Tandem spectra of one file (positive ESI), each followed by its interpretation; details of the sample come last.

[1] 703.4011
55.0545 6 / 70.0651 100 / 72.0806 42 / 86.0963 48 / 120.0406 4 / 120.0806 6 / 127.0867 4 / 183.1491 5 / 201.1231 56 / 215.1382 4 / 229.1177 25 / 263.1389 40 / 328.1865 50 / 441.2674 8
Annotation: C35H55N6O9+; most likely C35H54N6O9 as [M+H]+. No structure assigned. Likely class: Polypeptides. Elutes at 304 s.
Assigned peaks: m/z 55.0545 C4H7+; m/z 70.0651 C4H8N+; m/z 72.0806 C4H10N+; m/z 86.0963 C5H12N+; m/z 120.0806 C8H10N+; m/z 183.1491 C10H19N2O+; m/z 201.1231 C9H17N2O3+; m/z 229.1177 C10H17N2O4+; m/z 263.1389 C14H19N2O3+; m/z 328.1865 C15H26N3O5+

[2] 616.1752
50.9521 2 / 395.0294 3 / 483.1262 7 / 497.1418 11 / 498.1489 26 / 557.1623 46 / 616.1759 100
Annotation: Not annotated. Elutes at 375 s.

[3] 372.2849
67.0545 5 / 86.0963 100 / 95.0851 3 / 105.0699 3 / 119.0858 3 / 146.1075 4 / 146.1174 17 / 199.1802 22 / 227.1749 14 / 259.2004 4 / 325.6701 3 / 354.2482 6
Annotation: C19H38N3O4+; most likely C19H37N3O4 as [M+H]+. No structure assigned. Elutes at 306 s.
Assigned peaks: m/z 67.0545 C5H7+; m/z 86.0963 C5H12N+; m/z 146.1174 C7H16NO2+; m/z 199.1802 C11H23N2O+; m/z 227.1749 C12H23N2O2+; m/z 259.2004 C13H27N2O3+

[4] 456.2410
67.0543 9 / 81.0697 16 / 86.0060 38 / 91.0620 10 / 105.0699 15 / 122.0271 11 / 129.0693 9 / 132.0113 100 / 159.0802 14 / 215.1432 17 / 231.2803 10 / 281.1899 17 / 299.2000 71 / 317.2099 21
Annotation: C23H38NO6S+; most likely C23H37NO6S as [M+H]+. No structure assigned. Elutes at 311 s.
Assigned peaks: m/z 67.0543 C5H7+; m/z 81.0697 C6H9+; m/z 86.0060 C3H4NS+; m/z 105.0699 C8H9+; m/z 122.0271 C3H8NO2S+; m/z 129.0693 C10H9+; m/z 132.0113 C4H6NO2S+; m/z 159.0802 C11H11O+; m/z 215.1432 C15H19O+; m/z 281.1899 C20H25O+; m/z 299.2000 C20H27O2+; m/z 317.2099 C20H29O3+
Candidates for C23H37NO6S [M+H]+, with the chance of each: CCCCCC(O)C=CC1C(SCC(N)C(=O)O)CC(=O)C1CC=CCCCC(=O)O (in silico), p=9%; 20-Hydroxy-leukotriene E4, NC(CSC(C=CC=CC=CCC=CCCCCCO)C(O)CCCC(=O)O)C(=O)O, p=4%; Lipoxin E4, CCCCCC(O)C=CC=CC=CC=CC(SCC(N)C(=O)O)C(O)CCCC(=O)O, p=3%; not listed, p=84%

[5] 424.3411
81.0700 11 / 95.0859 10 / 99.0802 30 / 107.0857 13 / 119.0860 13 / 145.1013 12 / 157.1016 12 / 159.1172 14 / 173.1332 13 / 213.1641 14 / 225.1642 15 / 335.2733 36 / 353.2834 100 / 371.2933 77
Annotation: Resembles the [M+NH4]+ spectrum of trihydroxycholestanoic acid (CC(CCCC(C)C1CCC2C3C(O)CC4CC(O)CCC4(C)C3CC(O)C12C)C(=O)O, m/z 468.3684); the precursor differs by -C2H4O. (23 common, 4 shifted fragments) So [M+NH4]+ of C25H42O4. The formula is firmer than the structure. Elutes at 403 s.
Assigned peaks: m/z 81.0700 C6H9+; m/z 95.0859 C7H11+; m/z 107.0857 C8H11+; m/z 119.0860 C9H11+; m/z 145.1013 C11H13+; m/z 157.1016 C12H13+; m/z 159.1172 C12H15+; m/z 173.1332 C13H17+; m/z 213.1641 C16H21+; m/z 225.1642 C17H21+; m/z 335.2733 C25H35+; m/z 353.2834 C25H37O+; m/z 371.2933 C25H39O2+

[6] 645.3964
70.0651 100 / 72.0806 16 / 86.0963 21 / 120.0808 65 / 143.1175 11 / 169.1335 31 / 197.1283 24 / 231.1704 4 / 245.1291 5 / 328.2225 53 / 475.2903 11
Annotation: C33H53N6O7+; most likely C33H52N6O7 as [M+H]+. No structure assigned. Elutes at 303 s.
Assigned peaks: m/z 70.0651 C4H8N+; m/z 72.0806 C4H10N+; m/z 86.0963 C5H12N+; m/z 120.0808 C8H10N+; m/z 143.1175 C7H15N2O+; m/z 169.1335 C9H17N2O+; m/z 197.1283 C10H17N2O2+; m/z 245.1291 C14H17N2O2+; m/z 328.2225 C16H30N3O4+; m/z 475.2903 C25H39N4O5+

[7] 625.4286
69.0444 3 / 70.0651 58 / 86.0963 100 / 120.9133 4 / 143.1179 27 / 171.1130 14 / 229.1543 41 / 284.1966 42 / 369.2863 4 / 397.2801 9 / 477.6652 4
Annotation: C31H57N6O7+; most likely C31H56N6O7 as [M+H]+. No structure assigned. Elutes at 310 s.
Assigned peaks: m/z 70.0651 C4H8N+; m/z 86.0963 C5H12N+; m/z 143.1179 C7H15N2O+; m/z 171.1130 C8H15N2O2+; m/z 229.1543 C11H21N2O3+; m/z 284.1966 C14H26N3O3+; m/z 369.2863 C19H37N4O3+; m/z 397.2801 C20H37N4O4+

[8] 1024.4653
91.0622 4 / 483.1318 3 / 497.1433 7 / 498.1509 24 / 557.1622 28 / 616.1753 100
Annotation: Not annotated. Elutes at 371 s.

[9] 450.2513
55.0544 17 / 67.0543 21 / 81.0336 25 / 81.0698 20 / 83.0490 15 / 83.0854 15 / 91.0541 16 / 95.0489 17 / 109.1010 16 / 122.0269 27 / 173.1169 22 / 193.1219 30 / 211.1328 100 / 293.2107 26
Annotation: C21H40NO7S+; most likely C21H39NO7S as [M+H]+. No structure assigned. Elutes at 304 s.
Assigned peaks: m/z 55.0544 C4H7+; m/z 67.0543 C5H7+; m/z 81.0336 C5H5O+; m/z 81.0698 C6H9+; m/z 83.0490 C5H7O+; m/z 83.0854 C6H11+; m/z 91.0541 C7H7+; m/z 95.0489 C6H7O+; m/z 109.1010 C8H13+; m/z 122.0269 C3H8NO2S+; m/z 173.1169 C9H17O3+; m/z 193.1219 C12H17O2+; m/z 211.1328 C12H19O3+; m/z 293.2107 C18H29O3+

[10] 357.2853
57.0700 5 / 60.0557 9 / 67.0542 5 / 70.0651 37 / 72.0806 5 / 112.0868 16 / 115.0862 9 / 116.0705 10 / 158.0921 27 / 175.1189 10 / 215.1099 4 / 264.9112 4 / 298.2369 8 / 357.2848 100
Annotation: Tentative: Arg-C12:0 (C18H36N4O3, [M+H]+), CCCCCCCCCCCC(=O)NC(CCCN=C(N)N)C(=O)O, or a close isomer. Chain isomers are possible. Class: Carboxylic acids and derivatives. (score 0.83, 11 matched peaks). Elutes at 353 s.
Assigned peaks: m/z 57.0700 C4H9+; m/z 67.0542 C5H7+; m/z 70.0651 C4H8N+; m/z 72.0806 C4H10N+; m/z 112.0868 C5H10N3+; m/z 115.0862 C5H11N2O+; m/z 116.0705 C5H10NO2+; m/z 158.0921 C6H12N3O2+; m/z 175.1189 C6H15N4O2+; m/z 298.2369 C17H32NO3+; m/z 357.2848 C18H37N4O3+ precursor

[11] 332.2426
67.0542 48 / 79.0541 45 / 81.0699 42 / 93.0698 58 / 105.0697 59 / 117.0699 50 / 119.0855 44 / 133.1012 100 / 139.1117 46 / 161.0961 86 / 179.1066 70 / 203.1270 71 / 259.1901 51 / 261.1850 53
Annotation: Composition C17H34NO5+; not identified further. Elutes at 317 s.
Assigned peaks: m/z 67.0542 C5H7+; m/z 79.0541 C6H7+; m/z 81.0699 C6H9+; m/z 93.0698 C7H9+; m/z 105.0697 C8H9+; m/z 117.0699 C9H9+; m/z 119.0855 C9H11+; m/z 133.1012 C10H13+; m/z 139.1117 C9H15O+; m/z 161.0961 C11H13O+; m/z 179.1066 C11H15O2+; m/z 203.1270 C10H19O4+; m/z 259.1901 C14H27O4+; m/z 261.1850 C17H25O2+

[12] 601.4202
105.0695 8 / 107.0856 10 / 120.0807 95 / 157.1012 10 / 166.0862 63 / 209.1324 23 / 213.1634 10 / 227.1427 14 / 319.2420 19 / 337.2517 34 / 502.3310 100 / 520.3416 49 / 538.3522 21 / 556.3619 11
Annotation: C35H57N2O6+; most likely C35H53NO6 as [M+NH4]+. No structure assigned. Likely class: Steroids and steroid derivatives. Elutes at 388 s.
Assigned peaks: m/z 105.0695 C8H9+; m/z 107.0856 C8H11+; m/z 120.0807 C8H10N+; m/z 157.1012 C12H13+; m/z 166.0862 C9H12NO2+; m/z 209.1324 C16H17+; m/z 213.1634 C16H21+; m/z 227.1427 C16H19O+; m/z 319.2420 C24H31+; m/z 337.2517 C24H33O+; m/z 502.3310 C33H44NO3+; m/z 520.3416 C33H46NO4+; m/z 538.3522 C33H48NO5+; m/z 556.3619 C33H50NO6+
Candidates for C35H53NO6 [M+NH4]+, with the chance of each: CCOC(=O)C(Cc1ccccc1)NC(=O)CCC(C)C1CCC2C3C(O)CC4CC(O)CCC4(C)C3CC(O)C12C, p=12%; not listed, p=88%

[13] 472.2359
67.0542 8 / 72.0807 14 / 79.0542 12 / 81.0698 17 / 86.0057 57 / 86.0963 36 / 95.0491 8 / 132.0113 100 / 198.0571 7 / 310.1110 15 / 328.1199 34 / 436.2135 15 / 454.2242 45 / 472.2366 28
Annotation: Best ion formula, uncertain: C23H38NO7S+. Elutes at 311 s.
Assigned peaks: m/z 67.0542 C5H7+; m/z 72.0807 C4H10N+; m/z 79.0542 C6H7+; m/z 81.0698 C6H9+; m/z 86.0057 C3H4NS+; m/z 86.0963 C5H12N+; m/z 95.0491 C6H7O+; m/z 132.0113 C4H6NO2S+; m/z 310.1110 C15H20NO4S+; m/z 328.1199 C15H22NO5S+; m/z 436.2135 C23H34NO5S+; m/z 454.2242 C23H36NO6S+; m/z 472.2366 C23H38NO7S+ precursor

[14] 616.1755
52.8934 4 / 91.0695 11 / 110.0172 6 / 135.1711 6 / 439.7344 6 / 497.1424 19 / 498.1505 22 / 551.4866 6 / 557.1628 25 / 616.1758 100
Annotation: No confident match or formula. Elutes at 379 s.

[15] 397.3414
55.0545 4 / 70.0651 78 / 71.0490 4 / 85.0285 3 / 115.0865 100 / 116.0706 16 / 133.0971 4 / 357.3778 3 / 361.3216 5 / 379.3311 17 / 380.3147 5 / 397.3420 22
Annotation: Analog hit: FA 16:1 amide of ornithine | [M+H]+ | delta +28.0313 | +C2H4. 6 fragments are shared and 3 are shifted. That gives C23H44N2O3 ([M+H]+). Most simply C2H4 more (chain two carbons longer, or two methyls), position undetermined. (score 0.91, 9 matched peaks). Elutes at 415 s.
Assigned peaks: m/z 55.0545 C4H7+; m/z 70.0651 C4H8N+; m/z 71.0490 C4H7O+; m/z 115.0865 C5H11N2O+; m/z 116.0706 C5H10NO2+; m/z 133.0971 C5H13N2O2+; m/z 361.3216 C23H41N2O+; m/z 379.3311 C23H43N2O2+; m/z 380.3147 C23H42NO3+; m/z 397.3420 C23H45N2O3+ precursor

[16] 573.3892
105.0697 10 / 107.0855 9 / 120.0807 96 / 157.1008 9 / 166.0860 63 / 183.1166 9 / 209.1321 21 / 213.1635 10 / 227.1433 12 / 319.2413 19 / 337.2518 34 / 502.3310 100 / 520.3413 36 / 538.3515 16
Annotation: C33H53N2O6+; most likely C33H49NO6 as [M+NH4]+. No structure assigned. Likely class: Steroids and steroid derivatives. Elutes at 387 s.
Assigned peaks: m/z 105.0697 C8H9+; m/z 107.0855 C8H11+; m/z 120.0807 C8H10N+; m/z 157.1008 C12H13+; m/z 166.0860 C9H12NO2+; m/z 183.1166 C14H15+; m/z 209.1321 C16H17+; m/z 213.1635 C16H21+; m/z 227.1433 C16H19O+; m/z 319.2413 C24H31+; m/z 337.2518 C24H33O+; m/z 502.3310 C33H44NO3+; m/z 520.3413 C33H46NO4+; m/z 538.3515 C33H48NO5+
Candidates for C33H49NO6 [M+NH4]+, with the chance of each: Phe-CA, CC(CCC(=O)NC(Cc1ccccc1)C(=O)O)C1CCC2C3C(O)CC4CC(O)CCC4(C)C3CC(O)C12C, p=20%; Phe-gMCA, CC(CCC(=O)NC(Cc1ccccc1)C(=O)O)C1CCC2C3C(O)C(O)C4CC(O)CCC4(C)C3CCC12C (in silico), p=16%; not listed, p=64%

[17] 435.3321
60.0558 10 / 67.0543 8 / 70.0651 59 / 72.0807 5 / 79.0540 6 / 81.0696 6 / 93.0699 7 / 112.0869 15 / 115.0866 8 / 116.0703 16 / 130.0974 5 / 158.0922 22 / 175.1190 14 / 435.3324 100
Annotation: C24H43N4O3+; most likely C24H42N4O3 as [M+H]+. No structure assigned. Likely class: Carboxylic acids and derivatives. Elutes at 388 s.
Assigned peaks: m/z 67.0543 C5H7+; m/z 70.0651 C4H8N+; m/z 72.0807 C4H10N+; m/z 79.0540 C6H7+; m/z 81.0696 C6H9+; m/z 93.0699 C7H9+; m/z 112.0869 C5H10N3+; m/z 115.0866 C5H11N2O+; m/z 116.0703 C5H10NO2+; m/z 130.0974 C5H12N3O+; m/z 158.0922 C6H12N3O2+; m/z 175.1190 C6H15N4O2+; m/z 435.3324 C24H43N4O3+ precursor

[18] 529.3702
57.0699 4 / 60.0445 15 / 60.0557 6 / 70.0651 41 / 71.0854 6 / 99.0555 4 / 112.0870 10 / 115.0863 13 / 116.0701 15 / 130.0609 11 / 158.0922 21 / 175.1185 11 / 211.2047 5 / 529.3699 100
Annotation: Composition C25H49N6O6+; not identified further. Elutes at 373 s.
Assigned peaks: m/z 57.0699 C4H9+; m/z 60.0445 C2H6NO+; m/z 70.0651 C4H8N+; m/z 71.0854 C5H11+; m/z 99.0555 C4H7N2O+; m/z 112.0870 C5H10N3+; m/z 115.0863 C5H11N2O+; m/z 116.0701 C5H10NO2+; m/z 130.0609 C4H8N3O2+; m/z 158.0922 C6H12N3O2+; m/z 175.1185 C6H15N4O2+; m/z 211.2047 C14H27O+; m/z 529.3699 C25H49N6O6+ precursor

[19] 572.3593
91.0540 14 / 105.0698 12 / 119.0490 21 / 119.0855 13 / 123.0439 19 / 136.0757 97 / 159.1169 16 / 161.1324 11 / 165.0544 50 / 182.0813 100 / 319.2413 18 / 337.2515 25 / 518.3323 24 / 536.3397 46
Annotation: C33H50NO7+; most likely C33H49NO7 as [M+H]+. No structure assigned. Likely class: Steroids and steroid derivatives. Elutes at 327 s.
Assigned peaks: m/z 91.0540 C7H7+; m/z 105.0698 C8H9+; m/z 119.0490 C8H7O+; m/z 119.0855 C9H11+; m/z 123.0439 C7H7O2+; m/z 136.0757 C8H10NO+; m/z 159.1169 C12H15+; m/z 161.1324 C12H17+; m/z 165.0544 C9H9O3+; m/z 182.0813 C9H12NO3+; m/z 319.2413 C24H31+; m/z 337.2515 C24H33O+

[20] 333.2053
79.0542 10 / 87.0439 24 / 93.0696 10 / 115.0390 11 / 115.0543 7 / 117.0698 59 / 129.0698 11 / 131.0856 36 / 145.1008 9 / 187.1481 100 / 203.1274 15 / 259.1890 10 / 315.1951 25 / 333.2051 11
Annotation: Composition C20H29O4+; not identified further. Elutes at 326 s.
Assigned peaks: m/z 79.0542 C6H7+; m/z 87.0439 C4H7O2+; m/z 93.0696 C7H9+; m/z 115.0390 C5H7O3+; m/z 115.0543 C9H7+; m/z 117.0698 C9H9+; m/z 129.0698 C10H9+; m/z 131.0856 C10H11+; m/z 145.1008 C11H13+; m/z 187.1481 C14H19+; m/z 203.1274 C10H19O4+; m/z 315.1951 C20H27O3+; m/z 333.2051 C20H29O4+ precursor

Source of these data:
Source: Mus musculus
Instrument: Q Exactive
Sample metadata: genotype: Baat knockout; extract: 70% methanol; material: duodenum
Data set: BAAT knockout mouse metabolome
Tags: Mouse, bile acid, BAAT
Repository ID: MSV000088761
